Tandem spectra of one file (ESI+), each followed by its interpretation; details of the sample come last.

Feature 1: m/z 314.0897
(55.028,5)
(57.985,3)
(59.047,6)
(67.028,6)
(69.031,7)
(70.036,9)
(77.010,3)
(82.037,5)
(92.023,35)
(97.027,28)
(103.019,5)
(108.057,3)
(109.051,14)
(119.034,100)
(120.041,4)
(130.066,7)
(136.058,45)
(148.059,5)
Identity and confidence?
C11H16N5O4S+; most likely C11H15N5O4S as [M+H]+. No structure assigned. (p = 0.97). RT 21 s.
Candidates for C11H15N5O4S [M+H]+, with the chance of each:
- 5'-Deoxy-5'-(methylsulfinyl)adenosine, C[S+]([O-])CC1OC(n2cnc3c(N)ncnc32)C(O)C1O 21%
- other 79%

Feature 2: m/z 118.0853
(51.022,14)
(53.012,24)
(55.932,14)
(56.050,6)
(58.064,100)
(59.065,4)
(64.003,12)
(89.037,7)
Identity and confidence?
Composition C5H12NO2+; not identified further. Class: Carboxylic acids and derivatives. (p = 0.92). RT 46 s.

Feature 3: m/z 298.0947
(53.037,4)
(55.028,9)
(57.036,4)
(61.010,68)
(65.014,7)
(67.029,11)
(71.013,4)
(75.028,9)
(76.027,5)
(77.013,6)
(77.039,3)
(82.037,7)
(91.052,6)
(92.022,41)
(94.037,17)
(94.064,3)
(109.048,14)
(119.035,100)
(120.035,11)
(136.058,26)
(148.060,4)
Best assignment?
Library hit: 5'-methylthioadenosine; C11H15N5O3S; [M+H]+; CSCC1OC(n2cnc3c(N)ncnc32)C(O)C1O. RT 46 s.

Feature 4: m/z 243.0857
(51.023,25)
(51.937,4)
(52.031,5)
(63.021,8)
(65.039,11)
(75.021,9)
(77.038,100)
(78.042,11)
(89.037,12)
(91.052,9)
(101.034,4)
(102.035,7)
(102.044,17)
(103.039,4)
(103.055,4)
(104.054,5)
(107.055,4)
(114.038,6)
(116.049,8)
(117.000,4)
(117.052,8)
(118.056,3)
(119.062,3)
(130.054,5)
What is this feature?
Level 3: C12H10N4O2 | [M+H]+ | lumichrome or isomer | Cc1cc2nc3nc(O)nc(O)c3nc2cc1C. RT 78 s.

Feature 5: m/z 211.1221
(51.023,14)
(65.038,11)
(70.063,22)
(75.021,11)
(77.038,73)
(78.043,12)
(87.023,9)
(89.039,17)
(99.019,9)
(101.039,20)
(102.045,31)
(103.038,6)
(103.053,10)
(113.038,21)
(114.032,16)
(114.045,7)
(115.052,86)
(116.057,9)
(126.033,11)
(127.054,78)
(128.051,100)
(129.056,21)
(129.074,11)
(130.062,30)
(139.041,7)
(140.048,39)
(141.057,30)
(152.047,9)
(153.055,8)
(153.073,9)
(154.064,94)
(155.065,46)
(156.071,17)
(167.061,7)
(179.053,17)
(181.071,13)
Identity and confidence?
Main product ions: 154.064 C11H8N+, 128.051 C9H6N+, 127.054 C10H7+. C14H15N2+; most likely C14H14N2 as [M+H]+. No structure assigned. (p = 0.93). RT 79 s.
Candidates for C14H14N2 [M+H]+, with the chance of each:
- 1-propyl-9H-pyrido[3,4-b]indole, CCCc1nccc2c1[nH]c1ccccc12 41%
- other 59%

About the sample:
Organism: Antarctic bacteria
Acquired on: Agilent QTOF
Sample: treatment: lipopolysaccharide (LPS); medium: ISP4
Project: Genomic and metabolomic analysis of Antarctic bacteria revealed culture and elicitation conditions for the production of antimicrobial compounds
Keywords: Metabolome, Antarctic, Bacteria
